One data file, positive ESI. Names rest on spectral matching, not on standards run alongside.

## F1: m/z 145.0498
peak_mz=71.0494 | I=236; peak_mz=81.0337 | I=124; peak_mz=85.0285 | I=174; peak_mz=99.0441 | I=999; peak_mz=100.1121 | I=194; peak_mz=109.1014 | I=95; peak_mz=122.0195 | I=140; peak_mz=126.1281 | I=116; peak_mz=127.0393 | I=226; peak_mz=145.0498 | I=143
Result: Ion formula C6H9O4+; adduct and structure open. Retention 90 s.
Peak assignments: 71.0494 C4H7O+ (C2H2O3 lost) | 81.0337 C5H5O+ (CH2O2 + H2O lost) | 85.0285 C4H5O2+ (C2H4O2 lost) | 99.0441 C5H7O2+ (CH2O2 lost) | 127.0393 C6H7O3+ (H2O lost) | 145.0498 C6H9O4+ precursor

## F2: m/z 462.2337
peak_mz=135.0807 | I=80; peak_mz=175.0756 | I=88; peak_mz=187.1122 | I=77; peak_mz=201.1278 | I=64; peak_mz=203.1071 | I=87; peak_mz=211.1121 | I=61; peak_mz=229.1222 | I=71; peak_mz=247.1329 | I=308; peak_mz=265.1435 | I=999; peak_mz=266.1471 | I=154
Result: Ion C21H36NO10+, likely [M+NH4]+ of C21H32O10; structure open. Likely class: Prenol lipids. Retention 106 s.
Peak assignments: 135.0807 C9H11O+ | 175.0756 C11H11O2+ | 187.1122 C13H15O+ | 201.1278 C14H17O+ | 203.1071 C13H15O2+ | 211.1121 C15H15O+ | 229.1222 C15H17O2+ | 247.1329 C15H19O3+ | 265.1435 C15H21O4+
Structure candidates for C21H32O10 [M+NH4]+, most likely first: dihydrophaseic acid 4-O-glucoside, CC(C=CC1(O)C2(C)COC1(C)CC(OC1OC(CO)C(O)C(O)C1O)C2)=CC(=O)O (0.28) | CC1C2(OC3OC(CO)C(O)C(O)C3O)CC34CC(=O)OC3(CC(O)C4C)C1(C)CO2 (0.05) | not listed (0.67)

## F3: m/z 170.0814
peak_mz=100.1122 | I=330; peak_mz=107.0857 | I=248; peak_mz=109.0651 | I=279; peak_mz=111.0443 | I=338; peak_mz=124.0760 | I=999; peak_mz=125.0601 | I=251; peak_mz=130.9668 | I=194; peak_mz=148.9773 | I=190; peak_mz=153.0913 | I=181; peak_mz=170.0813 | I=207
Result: Ion formula C8H12NO3+; adduct and structure open. Retention 90 s.
Peak assignments: 109.0651 C7H9O+ (CH3NO2 lost) | 111.0443 C6H7O2+ (C2H5NO lost) | 124.0760 C7H10NO+ (CH2O2 lost) | 125.0601 C7H9O2+ (CH3NO lost) | 170.0813 C8H12NO3+ precursor

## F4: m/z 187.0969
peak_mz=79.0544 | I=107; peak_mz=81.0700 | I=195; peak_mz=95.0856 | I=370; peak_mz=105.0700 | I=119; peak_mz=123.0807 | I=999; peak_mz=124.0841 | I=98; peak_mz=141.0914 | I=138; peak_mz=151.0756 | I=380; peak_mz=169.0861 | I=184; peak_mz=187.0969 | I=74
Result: Ion formula C9H15O4+; adduct and structure open. Retention 98 s.
Peak assignments: 79.0544 C6H7+ | 81.0700 C6H9+ | 95.0856 C7H11+ (C2H4O4 lost) | 105.0700 C8H9+ (CH6O4 lost) | 123.0807 C8H11O+ (CH2O2 + H2O lost) | 141.0914 C8H13O2+ (CH2O2 lost) | 151.0756 C9H11O2+ (2 H2O lost) | 169.0861 C9H13O3+ (H2O lost) | 187.0969 C9H15O4+ precursor

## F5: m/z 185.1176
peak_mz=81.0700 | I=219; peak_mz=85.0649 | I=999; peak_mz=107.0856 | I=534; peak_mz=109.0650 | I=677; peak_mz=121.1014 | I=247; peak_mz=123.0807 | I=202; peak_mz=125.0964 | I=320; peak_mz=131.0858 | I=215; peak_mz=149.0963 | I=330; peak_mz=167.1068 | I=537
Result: Ion formula C10H17O3+; adduct and structure open. Retention 84 s.
Peak assignments: 81.0700 C6H9+ | 85.0649 C5H9O+ | 107.0856 C8H11+ (C2H6O3 lost) | 109.0650 C7H9O+ (C3H8O2 lost) | 121.1014 C9H13+ (CH2O2 + H2O lost) | 123.0807 C8H11O+ (C2H6O2 lost) | 125.0964 C8H13O+ (C2H4O2 lost) | 131.0858 C10H11+ (3 H2O lost) | 149.0963 C10H13O+ (2 H2O lost) | 167.1068 C10H15O2+ (H2O lost)

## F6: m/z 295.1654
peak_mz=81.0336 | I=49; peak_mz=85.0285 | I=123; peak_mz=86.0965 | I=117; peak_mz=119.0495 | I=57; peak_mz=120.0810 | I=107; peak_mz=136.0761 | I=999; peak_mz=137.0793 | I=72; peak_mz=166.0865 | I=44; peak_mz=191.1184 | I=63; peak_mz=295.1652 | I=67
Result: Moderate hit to H-Tyr-Leu-OH, CC(C)CC(NC(=O)C(N)Cc1ccc(O)cc1)C(=O)O; C15H22N2O4 as [M+H]+. The formula is firmer than the structure. Could also be H-Tyr-Ile-OH (CCC(C)C(NC(=O)C(N)Cc1ccc(O)cc1)C(=O)O). Belongs to Organic acids and derivatives > Carboxylic acids and derivatives. Retention 97 s.
Peak assignments: 86.0965 C5H12N+ | 119.0495 C8H7O+ | 120.0810 C8H10N+ | 136.0761 C8H10NO+ | 166.0865 C9H12NO2+ | 295.1652 C15H23N2O4+ precursor

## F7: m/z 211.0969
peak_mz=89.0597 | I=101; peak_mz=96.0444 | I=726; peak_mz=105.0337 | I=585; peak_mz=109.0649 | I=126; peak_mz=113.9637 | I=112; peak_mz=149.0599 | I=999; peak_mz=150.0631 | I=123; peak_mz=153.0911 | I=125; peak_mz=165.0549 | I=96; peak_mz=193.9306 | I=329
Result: Ion C11H15O4+, likely [M+H]+ of C11H14O4; structure open. Likely class: Benzene and substituted derivatives. Retention 95 s.
Peak assignments: 89.0597 C4H9O2+ | 105.0337 C7H5O+ | 109.0649 C7H9O+ | 149.0599 C9H9O2+ (C2H6O2 lost) | 153.0911 C9H13O2+ (C2H2O2 lost) | 165.0549 C9H9O3+ (C2H6O lost)
Structure candidates for C11H14O4 [M+H]+, most likely first: 2-(2-Hydroxyethoxy)ethyl benzoate, O=C(OCCOCCO)c1ccccc1 (0.44) | not listed (0.56)

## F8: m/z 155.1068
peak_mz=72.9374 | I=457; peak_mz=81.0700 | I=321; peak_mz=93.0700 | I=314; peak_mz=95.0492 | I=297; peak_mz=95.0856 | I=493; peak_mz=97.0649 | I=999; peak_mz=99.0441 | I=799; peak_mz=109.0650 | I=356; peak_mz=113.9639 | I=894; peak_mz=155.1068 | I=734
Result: Ion formula C9H15O2+; adduct and structure open. Possibly formed in the source. Retention 99 s.
Peak assignments: 81.0700 C6H9+ (C3H6O2 lost) | 93.0700 C7H9+ (C2H6O2 lost) | 95.0492 C6H7O+ (C3H8O lost) | 95.0856 C7H11+ (C2H4O2 lost) | 97.0649 C6H9O+ (C3H6O lost) | 99.0441 C5H7O2+ (C4H8 lost) | 109.0650 C7H9O+ (C2H6O lost) | 155.1068 C9H15O2+ precursor

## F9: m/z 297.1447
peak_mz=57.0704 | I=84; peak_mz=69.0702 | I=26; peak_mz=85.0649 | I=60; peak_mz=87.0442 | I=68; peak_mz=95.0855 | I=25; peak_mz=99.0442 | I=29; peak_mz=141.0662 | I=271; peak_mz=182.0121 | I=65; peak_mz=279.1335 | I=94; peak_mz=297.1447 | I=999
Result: Best ion formula, uncertain: C14H21N2O5+. Retention 108 s.
Peak assignments: 57.0704 C4H9+ | 69.0702 C5H9+ | 85.0649 C5H9O+ | 87.0442 C4H7O2+ | 95.0855 C7H11+ | 99.0442 C5H7O2+ | 141.0662 C6H9N2O2+ | 279.1335 C14H19N2O4+ (H2O lost) | 297.1447 C14H21N2O5+ precursor

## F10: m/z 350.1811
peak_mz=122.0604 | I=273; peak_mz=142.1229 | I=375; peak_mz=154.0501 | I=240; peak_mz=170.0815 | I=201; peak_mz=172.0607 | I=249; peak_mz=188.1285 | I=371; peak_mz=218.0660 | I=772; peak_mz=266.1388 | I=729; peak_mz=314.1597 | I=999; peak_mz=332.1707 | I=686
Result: Ion C15H28NO8+, likely [M+H]+ of C15H27NO8; structure open. Retention 109 s.
Peak assignments: 122.0604 C7H8NO+ | 142.1229 C8H16NO+ | 154.0501 C7H8NO3+ | 170.0815 C8H12NO3+ | 172.0607 C7H10NO4+ | 188.1285 C9H18NO3+ | 218.0660 C8H12NO6+ | 266.1388 C14H20NO4+ (CH8O4 lost) | 314.1597 C15H24NO6+ (2 H2O lost) | 332.1707 C15H26NO7+ (H2O lost)

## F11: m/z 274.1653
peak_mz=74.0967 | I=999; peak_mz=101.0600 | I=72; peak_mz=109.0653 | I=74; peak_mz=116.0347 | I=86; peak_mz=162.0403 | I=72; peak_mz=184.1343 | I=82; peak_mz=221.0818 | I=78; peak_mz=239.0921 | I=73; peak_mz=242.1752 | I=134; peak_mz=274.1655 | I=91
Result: Ion formula C13H24NO5+; adduct and structure open. Retention 108 s.
Peak assignments: 74.0967 C4H12N+ | 101.0600 C5H9O2+ | 109.0653 C7H9O+ | 116.0347 C4H6NO3+ | 162.0403 C5H8NO5+ | 184.1343 C10H18NO2+ (C3H6O3 lost) | 274.1655 C13H24NO5+ precursor

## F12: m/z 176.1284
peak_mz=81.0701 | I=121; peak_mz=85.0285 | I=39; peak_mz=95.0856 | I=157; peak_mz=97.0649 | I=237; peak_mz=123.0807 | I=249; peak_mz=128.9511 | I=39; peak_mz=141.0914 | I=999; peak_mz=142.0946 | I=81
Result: Ion C8H18NO3+, likely [M+NH4]+ of C8H14O3; structure open. Retention 89 s.
Peak assignments: 81.0701 C6H9+ (C2H9NO3 lost) | 95.0856 C7H11+ (CH7NO3 lost) | 97.0649 C6H9O+ (C2H9NO2 lost) | 123.0807 C8H11O+ (2 H2O + NH3 lost) | 141.0914 C8H13O2+ (H2O + NH3 lost)

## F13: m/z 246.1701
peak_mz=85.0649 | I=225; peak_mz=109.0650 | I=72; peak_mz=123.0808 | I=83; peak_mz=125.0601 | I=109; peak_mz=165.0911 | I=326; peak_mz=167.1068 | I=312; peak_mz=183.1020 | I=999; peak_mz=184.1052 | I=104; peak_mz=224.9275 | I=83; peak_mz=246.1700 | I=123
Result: Ion C12H24NO4+, likely [M+NH4]+ of C12H20O4; structure open. Retention 93 s.
Peak assignments: 85.0649 C5H9O+ | 109.0650 C7H9O+ | 123.0808 C8H11O+ | 125.0601 C7H9O2+ | 165.0911 C10H13O2+ (C2H11NO2 lost) | 167.1068 C10H15O2+ (C2H9NO2 lost) | 183.1020 C10H15O3+ (C2H9NO lost) | 246.1700 C12H24NO4+ precursor

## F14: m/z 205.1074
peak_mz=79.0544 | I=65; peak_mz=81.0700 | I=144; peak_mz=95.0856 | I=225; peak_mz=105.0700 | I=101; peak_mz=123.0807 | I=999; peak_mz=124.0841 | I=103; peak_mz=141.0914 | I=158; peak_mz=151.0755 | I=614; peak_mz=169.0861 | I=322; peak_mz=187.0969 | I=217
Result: Ion C9H17O5+, likely [M+H]+ of C9H16O5; structure open. Retention 99 s.
Peak assignments: 79.0544 C6H7+ | 81.0700 C6H9+ | 95.0856 C7H11+ | 105.0700 C8H9+ | 123.0807 C8H11O+ (CH6O4 lost) | 141.0914 C8H13O2+ (CH2O2 + H2O lost) | 151.0755 C9H11O2+ (3 H2O lost) | 169.0861 C9H13O3+ (2 H2O lost) | 187.0969 C9H15O4+ (H2O lost)

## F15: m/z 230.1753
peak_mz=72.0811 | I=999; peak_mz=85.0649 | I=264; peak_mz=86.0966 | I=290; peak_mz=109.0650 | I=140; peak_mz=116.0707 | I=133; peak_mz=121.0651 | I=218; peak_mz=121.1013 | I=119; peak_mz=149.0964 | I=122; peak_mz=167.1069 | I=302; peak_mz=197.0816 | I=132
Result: Ion formula C12H24NO3+; adduct and structure open. Retention 84 s.
Peak assignments: 85.0649 C5H9O+ | 109.0650 C7H9O+ | 121.0651 C8H9O+ | 121.1013 C9H13+ | 149.0964 C10H13O+ (C2H11NO2 lost) | 167.1069 C10H15O2+ (C2H9NO lost)

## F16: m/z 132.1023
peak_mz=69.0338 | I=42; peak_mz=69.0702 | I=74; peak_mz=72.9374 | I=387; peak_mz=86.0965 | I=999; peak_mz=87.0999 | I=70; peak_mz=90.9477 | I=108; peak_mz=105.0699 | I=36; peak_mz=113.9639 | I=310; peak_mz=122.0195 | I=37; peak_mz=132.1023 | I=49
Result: Ion C6H14NO2+, likely [M+H]+ of C6H13NO2; structure open. Likely class: Carboxylic acids and derivatives. Retention 87 s.
Peak assignments: 69.0338 C4H5O+ (C2H9NO lost) | 69.0702 C5H9+ (CH5NO2 lost) | 86.0965 C5H12N+ (CH2O2 lost) | 132.1023 C6H14NO2+ precursor
Structure candidates for C6H13NO2 [M+H]+, most likely first: Leucine, CC(C)CC(N)C(=O)O (0.22) | Isoleucine, CCC(C)C(N)C(=O)O (0.12) | Norleucine, CCCCC(N)C(=O)O (0.05) | not listed (0.61)

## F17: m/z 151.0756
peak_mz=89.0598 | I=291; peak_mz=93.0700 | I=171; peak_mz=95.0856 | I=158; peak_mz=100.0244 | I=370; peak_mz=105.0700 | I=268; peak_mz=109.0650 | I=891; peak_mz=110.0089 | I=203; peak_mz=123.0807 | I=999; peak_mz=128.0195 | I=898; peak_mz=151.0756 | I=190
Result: Ion formula C9H11O2+; adduct and structure open. Retention 108 s.
Peak assignments: 93.0700 C7H9+ (C2H2O2 lost) | 95.0856 C7H11+ (C2O2 lost) | 105.0700 C8H9+ (CH2O2 lost) | 109.0650 C7H9O+ (C2H2O lost) | 123.0807 C8H11O+ (CO lost) | 151.0756 C9H11O2+ precursor

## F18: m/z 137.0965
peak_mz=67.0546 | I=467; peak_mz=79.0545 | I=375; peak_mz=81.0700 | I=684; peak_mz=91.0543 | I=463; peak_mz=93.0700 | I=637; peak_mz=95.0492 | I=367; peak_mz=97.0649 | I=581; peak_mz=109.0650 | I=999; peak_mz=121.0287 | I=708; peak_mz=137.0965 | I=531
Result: Ion formula C9H13O+; adduct and structure open. Retention 91 s.
Peak assignments: 67.0546 C5H7+ (C4H6O lost) | 79.0545 C6H7+ (C3H6O lost) | 81.0700 C6H9+ (C3H4O lost) | 91.0543 C7H7+ (C2H6O lost) | 93.0700 C7H9+ (C2H4O lost) | 95.0492 C6H7O+ (C3H6 lost) | 97.0649 C6H9O+ (C3H4 lost) | 109.0650 C7H9O+ (C2H4 lost) | 137.0965 C9H13O+ precursor

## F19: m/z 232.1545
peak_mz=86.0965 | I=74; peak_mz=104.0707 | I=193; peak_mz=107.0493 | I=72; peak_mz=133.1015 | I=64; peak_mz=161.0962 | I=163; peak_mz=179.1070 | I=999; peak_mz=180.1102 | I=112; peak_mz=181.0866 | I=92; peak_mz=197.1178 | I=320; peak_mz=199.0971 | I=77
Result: Ion C11H22NO4+, likely [M+NH4]+ of C11H18O4; structure open. Retention 109 s.
Peak assignments: 107.0493 C7H7O+ | 133.1015 C10H13+ (CH9NO4 lost) | 161.0962 C11H13O+ (H9NO3 lost) | 179.1070 C11H15O2+ (2 H2O + NH3 lost) | 197.1178 C11H17O3+ (H2O + NH3 lost)

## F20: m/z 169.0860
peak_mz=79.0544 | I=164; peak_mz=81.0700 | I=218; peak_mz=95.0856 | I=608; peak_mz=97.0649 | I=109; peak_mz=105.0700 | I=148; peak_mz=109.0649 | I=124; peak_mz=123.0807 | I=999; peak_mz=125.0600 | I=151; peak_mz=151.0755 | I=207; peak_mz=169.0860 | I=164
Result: Ion formula C9H13O3+; adduct and structure open. Retention 99 s.
Peak assignments: 79.0544 C6H7+ (C3H6O3 lost) | 81.0700 C6H9+ (C3H4O3 lost) | 95.0856 C7H11+ (C2H2O3 lost) | 97.0649 C6H9O+ (C3H4O2 lost) | 105.0700 C8H9+ (CH2O2 + H2O lost) | 109.0649 C7H9O+ (C2H4O2 lost) | 123.0807 C8H11O+ (CH2O2 lost) | 125.0600 C7H9O2+ (C2H4O lost) | 151.0755 C9H11O2+ (H2O lost) | 169.0860 C9H13O3+ precursor

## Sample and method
Organism or sample type: Homo sapiens
MS platform: Q Exactive
Study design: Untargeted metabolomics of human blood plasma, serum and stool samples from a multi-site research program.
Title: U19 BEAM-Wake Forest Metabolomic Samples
Keywords: Serum, Plasma, Fecal
